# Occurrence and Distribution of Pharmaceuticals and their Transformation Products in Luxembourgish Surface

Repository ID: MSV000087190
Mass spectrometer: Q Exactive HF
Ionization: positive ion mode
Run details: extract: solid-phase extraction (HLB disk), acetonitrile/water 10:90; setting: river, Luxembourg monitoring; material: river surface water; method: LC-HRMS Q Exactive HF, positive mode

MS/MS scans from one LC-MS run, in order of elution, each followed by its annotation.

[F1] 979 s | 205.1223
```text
1) 105.0700=6 [C8H9+ (loss of C5H8O2)]
2) 107.0857=8 [C8H11+ (loss of C5H6O2)]
3) 119.0856=6 [C9H11+ (loss of C4H6O2)]
4) 121.1014=11 [C9H13+ (loss of C4H4O2)]
5) 131.0857=9 [C10H11+ (loss of C3H6O2)]
6) 135.0807=10 [C9H11O+ (loss of C4H6O)]
7) 135.1171=8 [C10H15+ (loss of C3H2O2)]
8) 145.1014=25 [C11H13+ (loss of C2H4O2)]
9) 147.1171=10 [C11H15+ (loss of C2H2O2)]
10) 149.0963=11 [C10H13O+ (loss of C3H4O)]
11) 159.1170=25 [C12H15+ (loss of CH2O2)]
12) 161.1325=8 [C12H17+ (loss of CO2)]
13) 163.0755=9 [C10H11O2+ (loss of C3H6)]
14) 163.1120=16 [C11H15O+ (loss of C2H2O)]
15) 177.1277=11 [C12H17O+ (loss of CO)]
16) 187.1119=18 [C13H15O+ (loss of H2O)]
17) 187.1483=18
18) 205.1226=100 [C13H17O2+ (precursor)]
```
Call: Ion formula C13H17O2+; adduct and structure open.

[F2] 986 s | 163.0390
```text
1) 79.0543=1
2) 81.0701=1
3) 91.0544=1
4) 93.0702=2
5) 95.0494=1
6) 105.0337=32 [C7H5O+ (loss of C2H2O2)]
7) 107.0857=4
8) 117.0703=1
9) 119.0858=1
10) 121.0651=2
11) 121.1014=3
12) 133.0286=7 [C8H5O2+ (loss of CH2O)]
13) 135.0443=5 [C8H7O2+ (loss of CO)]
14) 135.0807=2
15) 135.1171=2
16) 145.0651=1
17) 145.1015=2
18) 163.0393=100 [C9H7O3+ (precursor)]
```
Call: Ion formula C9H7O3+; adduct and structure open.

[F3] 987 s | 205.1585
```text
1) 107.0858=5 [C8H11+ (loss of C6H10O)]
2) 119.0857=7 [C9H11+ (loss of C5H10O)]
3) 121.0649=5 [C8H9O+ (loss of C6H12)]
4) 121.1014=9 [C9H13+ (loss of C5H8O)]
5) 131.0858=7 [C10H11+ (loss of C4H10O)]
6) 135.0807=7 [C9H11O+ (loss of C5H10)]
7) 135.1170=6 [C10H15+ (loss of C4H6O)]
8) 145.1015=20 [C11H13+ (loss of C3H8O)]
9) 147.1170=8 [C11H15+ (loss of C3H6O)]
10) 149.0964=9 [C10H13O+ (loss of C4H8)]
11) 159.1171=19 [C12H15+ (loss of C2H6O)]
12) 161.1325=6 [C12H17+ (loss of C2H4O)]
13) 163.1120=13 [C11H15O+ (loss of C3H6)]
14) 177.0913=5
15) 177.1276=6 [C12H17O+ (loss of C2H4)]
16) 187.1120=14
17) 187.1483=14 [C14H19+ (loss of H2O)]
18) 205.1590=100 [C14H21O+ (precursor)]
```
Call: Ion formula C14H21O+; adduct and structure open.

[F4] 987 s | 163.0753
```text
1) 79.0544=4
2) 81.0700=3
3) 91.0546=3
4) 93.0702=6 [C7H9+ (loss of C3H2O2)]
5) 95.0493=5 [C6H7O+ (loss of C4H4O)]
6) 95.0857=3
7) 105.0337=100 [C7H5O+ (loss of C3H6O)]
8) 107.0857=14 [C8H11+ (loss of C2O2)]
9) 117.0701=3
10) 121.0649=5 [C8H9O+ (loss of C2H2O)]
11) 121.1014=11
12) 133.0286=29 [C8H5O2+ (loss of C2H6)]
13) 135.0443=21 [C8H7O2+ (loss of C2H4)]
14) 135.0806=7 [C9H11O+ (loss of CO)]
15) 135.1171=7
16) 145.0654=3
17) 145.1015=10
18) 163.0755=66 [C10H11O2+ (precursor)]
```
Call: Ion formula C10H11O2+; adduct and structure open.

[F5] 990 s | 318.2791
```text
1) 81.0701=6 [C6H9+]
2) 98.0603=5 [C5H8NO+]
3) 100.1123=10 [C6H14N+]
4) 107.0856=4
5) 112.1123=7 [C7H14N+]
6) 119.0859=4 [C9H11+ (loss of C12H25NO)]
7) 121.1013=4
8) 197.1907=4
9) 212.1514=4
10) 219.1747=100 [C15H23O+ (loss of C6H13N)]
11) 230.1630=4
12) 254.1627=4
13) 272.1732=6
14) 286.0268=13
15) 300.1297=4
16) 300.1655=11
17) 300.2026=4
18) 318.2799=7 [C21H36NO+ (precursor)]
```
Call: Ion formula C21H36NO+; adduct and structure open.

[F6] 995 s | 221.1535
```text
1) 69.0701=8 [C5H9+ (loss of C9H12O2)]
2) 107.0857=14 [C8H11+ (loss of C6H10O2)]
3) 113.0599=17 [C6H9O2+ (loss of C8H12)]
4) 119.0857=19 [C9H11+ (loss of C5H10O2)]
5) 121.1013=12 [C9H13+ (loss of C5H8O2)]
6) 133.1014=36 [C10H13+ (loss of C4H8O2)]
7) 147.1171=66 [C11H15+ (loss of C3H6O2)]
8) 149.0965=8 [C10H13O+ (loss of C4H8O)]
9) 161.0965=13 [C11H13O+ (loss of C3H8O)]
10) 161.1328=26 [C12H17+ (loss of C2H4O2)]
11) 165.0913=13 [C10H13O2+ (loss of C4H8)]
12) 175.1119=10 [C12H15O+ (loss of C2H6O)]
13) 175.1484=47 [C13H19+ (loss of CH2O2)]
14) 179.1071=9 [C11H15O2+ (loss of C3H6)]
15) 193.1593=10 [C13H21O+ (loss of CO)]
16) 203.1071=9
17) 203.1433=35 [C14H19O+ (loss of H2O)]
18) 221.1538=100 [C14H21O2+ (precursor)]
```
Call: Ion formula C14H21O2+; adduct and structure open.

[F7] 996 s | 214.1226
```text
1) 82.0653=7 [C5H8N+ (loss of C9H8O)]
2) 100.0757=5 [C5H10NO+ (loss of C9H6)]
3) 110.0603=4
4) 128.0708=6
5) 129.0700=7 [C10H9+ (loss of C4H7NO)]
6) 131.0493=96 [C9H7O+ (loss of C5H9N)]
7) 141.0007=3
8) 143.0857=10 [C11H11+ (loss of C3H5NO)]
9) 169.1011=4
10) 171.1170=11 [C13H15+ (loss of HNCO)]
11) 196.1122=5 [C14H14N+ (loss of H2O)]
12) 197.0965=4
13) 214.1227=100 [C14H16NO+ (precursor)]
```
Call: Ion formula C14H16NO+; adduct and structure open.

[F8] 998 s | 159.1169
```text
1) 72.0445=3
2) 90.9768=2
3) 91.0545=2 [C7H7+ (loss of C5H8)]
4) 99.0807=1
5) 105.0701=3 [C8H9+ (loss of C4H6)]
6) 114.0552=1
7) 117.0701=8 [C9H9+ (loss of C3H6)]
8) 119.0858=1 [C9H11+ (loss of C3H4)]
9) 127.0759=1
10) 129.0703=1 [C10H9+ (loss of C2H6)]
11) 130.0784=1
12) 131.0493=1
13) 131.0858=16 [C10H11+ (loss of C2H4)]
14) 141.0699=1
15) 144.0571=1
16) 144.0938=3 [C11H12+•]
17) 157.1017=1
18) 159.1171=100 [C12H15+ (precursor)]
```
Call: Ion formula C12H15+; adduct and structure open.

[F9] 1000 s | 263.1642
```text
1) 95.0856=7 [C7H11+ (loss of C9H12O3)]
2) 107.0857=10 [C8H11+ (loss of C8H12O3)]
3) 119.0858=8 [C9H11+ (loss of C7H12O3)]
4) 121.1014=9 [C9H13+ (loss of C7H10O3)]
5) 125.0963=7 [C8H13O+ (loss of C8H10O2)]
6) 133.1013=7 [C10H13+ (loss of C6H10O3)]
7) 161.0965=8 [C11H13O+ (loss of C5H10O2)]
8) 175.1122=6 [C12H15O+ (loss of C4H8O2)]
9) 185.1328=8 [C14H17+ (loss of C2H6O3)]
10) 189.0914=7 [C12H13O2+ (loss of C4H10O)]
11) 203.1069=10 [C13H15O2+ (loss of C3H8O)]
12) 203.1435=15 [C14H19O+ (loss of C2H4O2)]
13) 217.1223=10 [C14H17O2+ (loss of C2H6O)]
14) 217.1586=15 [C15H21O+ (loss of CH2O2)]
15) 221.1530=7
16) 245.1174=9
17) 245.1539=24 [C16H21O2+ (loss of H2O)]
18) 263.1637=100 [C16H23O3+ (precursor)]
```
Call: Ion formula C16H23O3+; adduct and structure open.

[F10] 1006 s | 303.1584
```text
1) 95.0857=4 [C7H11+]
2) 107.0857=3
3) 109.1013=2
4) 157.1014=2
5) 175.1118=2
6) 187.1121=3
7) 229.1589=4 [C16H21O+ (loss of C2H2O3)]
8) 243.1134=4
9) 243.1377=3 [C16H19O2+ (loss of C2H4O2)]
10) 243.1750=2
11) 257.0651=3
12) 257.1537=7 [C17H21O2+ (loss of CH2O2)]
13) 257.1901=4
14) 271.1083=9
15) 285.1487=85 [C18H21O3+ (loss of H2O)]
16) 285.1849=7
17) 289.1187=25
18) 303.1589=100 [C18H23O4+ (precursor)]
```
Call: Ion formula C18H23O4+; adduct and structure open. Possibly formed in the source.

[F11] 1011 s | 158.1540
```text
1) 57.0701=4 [C4H9+ (loss of C5H11NO)]
2) 58.0654=1 [C3H8N+ (loss of C6H12O)]
3) 83.0856=1 [C6H11+ (loss of C3H9NO)]
4) 95.0493=1
5) 102.0915=20 [C5H12NO+ (loss of C4H8)]
6) 116.1072=1
7) 130.0735=1
8) 143.0804=1
9) 143.0858=2
10) 158.1541=100 [C9H20NO+ (precursor)]
```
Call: C9H20NO+; most likely C9H19NO as [M+H]+. No structure assigned.

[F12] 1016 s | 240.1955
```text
1) 71.0856=6 [C5H11+ (loss of C9H15NO2)]
2) 81.0700=9 [C6H9+ (loss of C8H17NO2)]
3) 83.0856=6 [C6H11+ (loss of C8H15NO2)]
4) 84.0809=6 [C5H10N+ (loss of C9H16O2)]
5) 95.0857=9 [C7H11+ (loss of C7H15NO2)]
6) 96.0809=5 [C6H10N+ (loss of C8H16O2)]
7) 97.1013=5 [C7H13+ (loss of C7H13NO2)]
8) 107.0857=6 [C8H11+ (loss of C6H15NO2)]
9) 109.1014=5 [C8H13+ (loss of C6H13NO2)]
10) 110.0966=8 [C7H12N+ (loss of C7H14O2)]
11) 124.1121=12 [C8H14N+ (loss of C6H12O2)]
12) 138.1280=9 [C9H16N+ (loss of C5H10O2)]
13) 163.1482=7 [C12H19+ (loss of C2H7NO2)]
14) 180.1749=100 [C12H22N+ (loss of C2H4O2)]
15) 190.1588=6 [C13H20N+ (loss of CH6O2)]
16) 222.1854=17 [C14H24NO+ (loss of H2O)]
17) 226.1803=27 [C13H24NO2+ (loss of CH2)]
18) 240.1952=30 [C14H26NO2+ (precursor)]
```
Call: Ion formula C14H26NO2+; adduct and structure open.

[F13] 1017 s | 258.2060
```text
1) 81.0700=9 [C6H9+ (loss of C8H19NO3)]
2) 83.0856=8 [C6H11+ (loss of C8H17NO3)]
3) 95.0859=8 [C7H11+ (loss of C7H17NO3)]
4) 97.0650=3
5) 97.1014=5 [C7H13+ (loss of C7H15NO3)]
6) 107.0857=7 [C8H11+ (loss of C6H17NO3)]
7) 109.1014=3
8) 111.0807=5 [C7H11O+ (loss of C7H17NO2)]
9) 121.1014=6 [C9H13+ (loss of C5H15NO3)]
10) 163.1483=26 [C12H19+ (loss of C2H9NO3)]
11) 173.1329=11 [C13H17+ (loss of CH11NO3)]
12) 180.1749=27 [C12H22N+ (loss of C2H6O3)]
13) 181.1588=17 [C12H21O+ (loss of C2H7NO2)]
14) 191.1433=4
15) 198.1860=9 [C12H24NO+ (loss of C2H4O2)]
16) 208.1697=3
17) 212.1515=4
18) 226.1804=100 [C13H24NO2+ (loss of CH4O)]
```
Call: C14H28NO3+; most likely C14H27NO3 as [M+H]+. No structure assigned.
Possible structures for C14H27NO3 [M+H]+ (probability): 9% COC(=O)CCCCCCCCCCCC(N)=O (in silico); 3% 14-amino-14-oxotetradecanoic acid, NC(=O)CCCCCCCCCCCCC(=O)O (in silico); 88% none of these

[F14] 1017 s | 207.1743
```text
1) 83.0857=19 [C6H11+ (loss of C8H12O)]
2) 95.0857=6 [C7H11+ (loss of C7H12O)]
3) 99.0806=5 [C6H11O+ (loss of C8H12)]
4) 107.0858=7 [C8H11+ (loss of C6H12O)]
5) 109.1014=9 [C8H13+ (loss of C6H10O)]
6) 111.0806=11 [C7H11O+ (loss of C7H12)]
7) 119.0857=5 [C9H11+ (loss of C5H12O)]
8) 123.0806=11 [C8H11O+ (loss of C6H12)]
9) 123.1170=12 [C9H15+ (loss of C5H8O)]
10) 133.1013=10 [C10H13+ (loss of C4H10O)]
11) 137.0964=4 [C9H13O+ (loss of C5H10)]
12) 147.1170=9 [C11H15+ (loss of C3H8O)]
13) 149.1327=8 [C11H17+ (loss of C3H6O)]
14) 151.1120=24 [C10H15O+ (loss of C4H8)]
15) 165.1276=8 [C11H17O+ (loss of C3H6)]
16) 189.1275=4
17) 189.1640=7 [C14H21+ (loss of H2O)]
18) 207.1746=100 [C14H23O+ (precursor)]
```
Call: Ion formula C14H23O+; adduct and structure open.

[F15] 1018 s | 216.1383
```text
1) 82.0653=9 [C5H8N+ (loss of C9H10O)]
2) 100.0759=8 [C5H10NO+ (loss of C9H8)]
3) 110.0602=9 [C6H8NO+ (loss of C8H10)]
4) 119.0858=2
5) 128.0708=12
6) 133.0650=84 [C9H9O+ (loss of C5H9N)]
7) 142.0865=3
8) 145.1014=8 [C11H13+ (loss of C3H5NO)]
9) 171.1170=3
10) 173.1328=28 [C13H17+ (loss of HNCO)]
11) 198.1279=5 [C14H16N+ (loss of H2O)]
12) 199.1121=4 [C14H15O+ (loss of NH3)]
13) 216.1385=100 [C14H18NO+ (precursor)]
```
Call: C14H18NO+; most likely C14H17NO as [M+H]+. No structure assigned.

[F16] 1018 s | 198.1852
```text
1) 55.0545=11 [C4H7+ (loss of C8H17NO)]
2) 57.0701=11 [C4H9+ (loss of C8H15NO)]
3) 69.0700=17 [C5H9+ (loss of C7H15NO)]
4) 81.0701=18 [C6H9+ (loss of C6H15NO)]
5) 83.0857=54 [C6H11+ (loss of C6H13NO)]
6) 95.0857=12 [C7H11+ (loss of C5H13NO)]
7) 97.0650=15 [C6H9O+ (loss of C6H15N)]
8) 97.1014=36 [C7H13+ (loss of C5H11NO)]
9) 100.0759=19 [C5H10NO+ (loss of C7H14)]
10) 107.0857=19 [C8H11+ (loss of C4H13NO)]
11) 111.0805=16 [C7H11O+ (loss of C5H13N)]
12) 114.0915=20 [C6H12NO+ (loss of C6H12)]
13) 121.1014=13 [C9H13+ (loss of C3H11NO)]
14) 125.0963=13 [C8H13O+ (loss of C4H11N)]
15) 128.1071=11 [C7H14NO+ (loss of C5H10)]
16) 163.1483=75 [C12H19+ (loss of H2O + NH3)]
17) 181.1589=47 [C12H21O+ (loss of NH3)]
18) 198.1855=100 [C12H24NO+ (precursor)]
```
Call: Ion formula C12H24NO+; adduct and structure open.

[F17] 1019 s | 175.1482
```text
1) 67.0544=2 [C5H7+ (loss of C8H12)]
2) 69.0701=1 [C5H9+ (loss of C8H10)]
3) 79.0544=1 [C6H7+ (loss of C7H12)]
4) 81.0700=6 [C6H9+ (loss of C7H10)]
5) 91.0544=4 [C7H7+ (loss of C6H12)]
6) 93.0701=5 [C7H9+ (loss of C6H10)]
7) 95.0857=4 [C7H11+ (loss of C6H8)]
8) 105.0701=9 [C8H9+ (loss of C5H10)]
9) 107.0856=3 [C8H11+ (loss of C5H8)]
10) 119.0857=19 [C9H11+ (loss of C4H8)]
11) 129.0700=1
12) 131.0858=2 [C10H11+ (loss of C3H8)]
13) 133.1013=20 [C10H13+ (loss of C3H6)]
14) 147.0804=3
15) 147.1170=13 [C11H15+ (loss of C2H4)]
16) 157.1015=3
17) 161.0102=5
18) 175.1483=100 [C13H19+ (precursor)]
```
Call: Ion formula C13H19+; adduct and structure open.
Possible structures for C13H20O [M+H-H2O]+ (probability): 12% 2,5,5-trimethyl-1,3,6,7-tetrahydronaphthalen-2-ol, CC1(O)CC=C2C(=CCCC2(C)C)C1; 3% CC1=CC2=CC(O)CC(C)(C)C2CC1 (in silico); 85% none of these

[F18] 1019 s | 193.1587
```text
1) 67.0544=8 [C5H7+ (loss of C8H14O)]
2) 81.0700=15 [C6H9+ (loss of C7H12O)]
3) 93.0700=10 [C7H9+ (loss of C6H12O)]
4) 95.0857=21 [C7H11+ (loss of C6H10O)]
5) 105.0701=8 [C8H9+ (loss of C5H12O)]
6) 107.0857=11 [C8H11+ (loss of C5H10O)]
7) 109.1013=12 [C8H13+ (loss of C5H8O)]
8) 119.0857=17 [C9H11+ (loss of C4H10O)]
9) 121.1013=7 [C9H13+ (loss of C4H8O)]
10) 123.0806=7 [C8H11O+ (loss of C5H10)]
11) 133.1014=22 [C10H13+ (loss of C3H8O)]
12) 135.1169=10 [C10H15+ (loss of C3H6O)]
13) 137.0963=7 [C9H13O+ (loss of C4H8)]
14) 147.1170=16 [C11H15+ (loss of C2H6O)]
15) 149.1327=12 [C11H17+ (loss of C2H4O)]
16) 175.1118=5
17) 175.1483=57 [C13H19+ (loss of H2O)]
18) 193.1590=100 [C13H21O+ (precursor)]
```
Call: Ion formula C13H21O+; adduct and structure open. Possibly formed in the source.

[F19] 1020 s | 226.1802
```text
1) 67.0544=9 [C5H7+ (loss of C8H17NO2)]
2) 69.0701=10 [C5H9+ (loss of C8H15NO2)]
3) 81.0700=32 [C6H9+ (loss of C7H15NO2)]
4) 83.0857=30 [C6H11+ (loss of C7H13NO2)]
5) 93.0701=10 [C7H9+ (loss of C6H15NO2)]
6) 95.0857=28 [C7H11+ (loss of C6H13NO2)]
7) 97.1014=21 [C7H13+ (loss of C6H11NO2)]
8) 107.0857=20 [C8H11+ (loss of C5H13NO2)]
9) 111.0806=11 [C7H11O+ (loss of C6H13NO)]
10) 114.0916=9 [C6H12NO+ (loss of C7H12O)]
11) 121.1014=16 [C9H13+ (loss of C4H11NO2)]
12) 124.1123=9 [C8H14N+ (loss of C5H10O2)]
13) 163.1483=55 [C12H19+ (loss of CH5NO2)]
14) 173.1328=15 [C13H17+ (loss of 2 H2O + NH3)]
15) 180.1749=100 [C12H22N+ (loss of CH2O2)]
16) 181.1589=21 [C12H21O+ (loss of CH3NO)]
17) 198.1855=15 [C12H24NO+ (loss of CO)]
18) 226.1804=100 [C13H24NO2+ (precursor)]
```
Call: Ion formula C13H24NO2+; adduct and structure open. May be an in-source fragment of F13.

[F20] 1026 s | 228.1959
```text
1) 55.0546=11 [C4H7+ (loss of C9H19NO2)]
2) 60.0446=12 [C2H6NO+ (loss of C11H20O)]
3) 67.0545=23 [C5H7+ (loss of C8H19NO2)]
4) 69.0701=20 [C5H9+ (loss of C8H17NO2)]
5) 81.0701=40 [C6H9+ (loss of C7H17NO2)]
6) 83.0857=44 [C6H11+ (loss of C7H15NO2)]
7) 93.0701=15 [C7H9+ (loss of C6H17NO2)]
8) 95.0858=100 [C7H11+ (loss of C6H15NO2)]
9) 97.1014=35 [C7H13+ (loss of C6H13NO2)]
10) 109.1014=68 [C8H13+ (loss of C5H13NO2)]
11) 119.0858=16 [C9H11+ (loss of C4H15NO2)]
12) 133.1014=17 [C10H13+ (loss of C3H13NO2)]
13) 147.1171=11 [C11H15+ (loss of C2H11NO2)]
14) 151.1482=14 [C11H19+ (loss of C2H7NO2)]
15) 175.1486=67 [C13H19+ (loss of 2 H2O + NH3)]
16) 193.1593=26 [C13H21O+ (loss of H2O + NH3)]
17) 210.1856=37 [C13H24NO+ (loss of H2O)]
18) 228.1965=14 [C13H26NO2+ (precursor)]
```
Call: Ion formula C13H26NO2+; adduct and structure open.

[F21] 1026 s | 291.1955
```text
1) 95.0857=15 [C7H11+ (loss of C11H16O3)]
2) 107.0857=14 [C8H11+ (loss of C10H16O3)]
3) 109.1014=12 [C8H13+ (loss of C10H14O3)]
4) 111.0806=43 [C7H11O+ (loss of C11H16O2)]
5) 123.0807=13 [C8H11O+ (loss of C10H16O2)]
6) 133.1012=11 [C10H13+ (loss of C8H14O3)]
7) 135.0806=13 [C9H11O+ (loss of C9H16O2)]
8) 151.0757=100 [C9H11O2+ (loss of C9H16O)]
9) 171.1172=11 [C13H15+ (loss of C5H12O3)]
10) 173.1330=13 [C13H17+ (loss of C5H10O3)]
11) 189.1279=35 [C13H17O+ (loss of C5H10O2)]
12) 197.1177=11 [C11H17O3+ (loss of C7H10)]
13) 207.1383=71 [C13H19O2+ (loss of C5H8O)]
14) 233.1541=12 [C15H21O2+ (loss of C3H6O)]
15) 245.1540=16 [C16H21O2+ (loss of C2H6O)]
16) 273.1481=27
17) 273.1848=24 [C18H25O2+ (loss of H2O)]
18) 291.1943=77 [C18H27O3+ (precursor)]
```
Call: Ion formula C18H27O3+; adduct and structure open.

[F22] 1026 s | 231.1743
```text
1) 69.0700=5 [C5H9+ (loss of C11H14O)]
2) 133.1013=7 [C10H13+ (loss of C6H10O)]
3) 145.1014=2
4) 147.0808=2
5) 147.1170=7 [C11H15+ (loss of C5H8O)]
6) 157.1014=4 [C12H13+ (loss of C4H10O)]
7) 159.1172=2
8) 161.0963=54 [C11H13O+ (loss of C5H10)]
9) 171.1171=5 [C13H15+ (loss of C3H8O)]
10) 173.1329=3 [C13H17+ (loss of C3H6O)]
11) 175.1120=8 [C12H15O+ (loss of C4H8)]
12) 185.1327=7 [C14H17+ (loss of C2H6O)]
13) 187.1485=2 [C14H19+ (loss of C2H4O)]
14) 189.1277=7 [C13H17O+ (loss of C3H6)]
15) 190.1355=2
16) 213.1277=4
17) 213.1640=8 [C16H21+ (loss of H2O)]
18) 231.1745=100 [C16H23O+ (precursor)]
```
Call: Ion formula C16H23O+; adduct and structure open.

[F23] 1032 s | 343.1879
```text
1) 55.0546=38 [C4H7+]
2) 57.0702=100 [C4H9+]
3) 59.0494=7 [C3H7O+]
4) 83.0857=35 [C6H11+]
5) 89.0599=9 [C4H9O2+]
6) 95.0857=4
7) 98.9844=45 [H4O4P+]
8) 101.0963=43 [C6H13O+]
9) 125.0001=15 [C2H6O4P+]
10) 143.0107=42 [C2H8O5P+]
11) 187.0369=6 [C4H12O6P+ (loss of C10H20O)]
12) 199.0733=11 [C6H16O5P+ (loss of C8H16O2)]
13) 243.0996=11 [C8H20O6P+ (loss of C6H12O)]
14) 311.1644=3
15) 325.1425=4
16) 325.1799=6
17) 325.2164=4
18) 343.1885=42 [C14H32O7P+ (precursor)]
```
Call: C14H32O7P+; most likely C14H31O7P as [M+H]+. No structure assigned.
Possible structures for C14H31O7P [M+H]+ (probability): 30% bis(2-butoxyethyl) 2-hydroxyethyl phosphate, CCCCOCCOP(=O)(OCCO)OCCOCCCC; 11% CCCCOCCOCCOP(=O)(O)OCCOCCCC (in silico); 59% none of these

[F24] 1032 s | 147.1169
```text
1) 55.0181=2
2) 55.0545=3 [C4H7+ (loss of C7H8)]
3) 79.0544=1
4) 91.0545=18 [C7H7+ (loss of C4H8)]
5) 105.0701=31 [C8H9+ (loss of C3H6)]
6) 107.0492=1
7) 117.0701=2
8) 119.0493=3
9) 119.0858=59 [C9H11+ (loss of C2H4)]
10) 129.0702=4
11) 145.1014=4
12) 147.1171=100 [C11H15+ (precursor)]
```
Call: Ion formula C11H15+; adduct and structure open.

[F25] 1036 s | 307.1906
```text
1) 85.0650=30 [C5H9O+]
2) 95.0857=3 [C7H11+]
3) 107.0857=6 [C8H11+]
4) 109.1012=4 [C8H13+ (loss of C10H14O4)]
5) 121.1017=4 [C9H13+ (loss of C9H14O4)]
6) 123.0805=3 [C8H11O+ (loss of C10H16O3)]
7) 137.1327=8 [C10H17+ (loss of C8H10O4)]
8) 151.0755=4 [C9H11O2+ (loss of C9H16O2)]
9) 163.1119=3 [C11H15O+ (loss of C7H12O3)]
10) 167.0702=3 [C9H11O3+ (loss of C9H16O)]
11) 169.0863=5 [C9H13O3+ (loss of C9H14O)]
12) 223.1332=8 [C13H19O3+ (loss of C5H8O)]
13) 247.1697=4 [C16H23O2+ (loss of C2H4O2)]
14) 261.1855=5 [C17H25O2+ (loss of CH2O2)]
15) 275.1632=5
16) 289.1425=4
17) 289.1798=32 [C18H25O3+ (loss of H2O)]
18) 307.1898=100 [C18H27O4+ (precursor)]
```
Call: Ion formula C18H27O4+; adduct and structure open.

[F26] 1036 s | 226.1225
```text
1) 91.0544=100 [C7H7+ (loss of C8H9NO)]
2) 100.1122=3
3) 148.0759=8 [C9H10NO+ (loss of C6H6)]
4) 180.1748=2
5) 181.1015=10 [C14H13+ (loss of CH3NO)]
6) 226.1225=11 [C15H16NO+ (precursor)]
```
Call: Ion formula C15H16NO+; adduct and structure open.

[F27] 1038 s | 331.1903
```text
1) 95.0859=5 [C7H11+]
2) 107.0858=5 [C8H11+]
3) 109.1014=7 [C8H13+]
4) 133.1015=5 [C10H13+ (loss of C10H14O4)]
5) 145.1017=5 [C11H13+ (loss of C9H14O4)]
6) 147.1171=5 [C11H15+ (loss of C9H12O4)]
7) 159.1174=5 [C12H15+ (loss of C8H12O4)]
8) 203.1070=29 [C13H15O2+ (loss of C7H12O2)]
9) 229.1231=5 [C15H17O2+ (loss of C5H10O2)]
10) 257.1901=5 [C18H25O+ (loss of C2H2O3)]
11) 267.1746=10 [C19H23O+ (loss of CH2O2 + H2O)]
12) 271.1696=8 [C18H23O2+ (loss of C2H4O2)]
13) 285.1853=20 [C19H25O2+ (loss of CH2O2)]
14) 299.1644=6 [C19H23O3+ (loss of CH4O)]
15) 313.1433=5
16) 313.1798=19 [C20H25O3+ (loss of H2O)]
17) 313.2159=8
18) 331.1893=100 [C20H27O4+ (precursor)]
```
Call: Ion formula C20H27O4+; adduct and structure open.

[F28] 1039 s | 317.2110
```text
1) 95.0858=17 [C7H11+]
2) 109.1013=16 [C8H13+]
3) 111.0808=12 [C7H11O+]
4) 119.0858=13 [C9H11+ (loss of C11H18O3)]
5) 121.1015=17 [C9H13+ (loss of C11H16O3)]
6) 133.1012=13 [C10H13+ (loss of C10H16O3)]
7) 145.1014=16 [C11H13+ (loss of C9H16O3)]
8) 171.1171=14 [C13H15+ (loss of C7H14O3)]
9) 173.1329=15 [C13H17+ (loss of C7H12O3)]
10) 201.1280=13 [C14H17O+ (loss of C6H12O2)]
11) 203.1067=18 [C13H15O2+ (loss of C7H14O)]
12) 257.1541=19 [C17H21O2+ (loss of C3H8O)]
13) 271.1695=29 [C18H23O2+ (loss of C2H6O)]
14) 271.2054=17 [C19H27O+ (loss of CH2O2)]
15) 299.1037=40
16) 299.1642=40
17) 299.2008=44 [C20H27O2+ (loss of H2O)]
18) 317.2113=100 [C20H29O3+ (precursor)]
```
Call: Ion formula C20H29O3+; adduct and structure open.

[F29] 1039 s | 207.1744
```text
1) 83.0857=19 [C6H11+ (loss of C8H12O)]
2) 95.0857=5 [C7H11+ (loss of C7H12O)]
3) 107.0857=6 [C8H11+ (loss of C6H12O)]
4) 109.1014=10 [C8H13+ (loss of C6H10O)]
5) 111.0807=10 [C7H11O+ (loss of C7H12)]
6) 121.1014=4 [C9H13+ (loss of C5H10O)]
7) 123.0807=10 [C8H11O+ (loss of C6H12)]
8) 123.1170=12 [C9H15+ (loss of C5H8O)]
9) 133.1014=8 [C10H13+ (loss of C4H10O)]
10) 137.0964=5 [C9H13O+ (loss of C5H10)]
11) 147.1171=7 [C11H15+ (loss of C3H8O)]
12) 149.1328=7 [C11H17+ (loss of C3H6O)]
13) 151.1120=27 [C10H15O+ (loss of C4H8)]
14) 161.1327=4 [C12H17+ (loss of C2H6O)]
15) 165.1277=8 [C11H17O+ (loss of C3H6)]
16) 189.1277=4
17) 189.1641=8 [C14H21+ (loss of H2O)]
18) 207.1747=100 [C14H23O+ (precursor)]
```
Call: Ion formula C14H23O+; adduct and structure open.
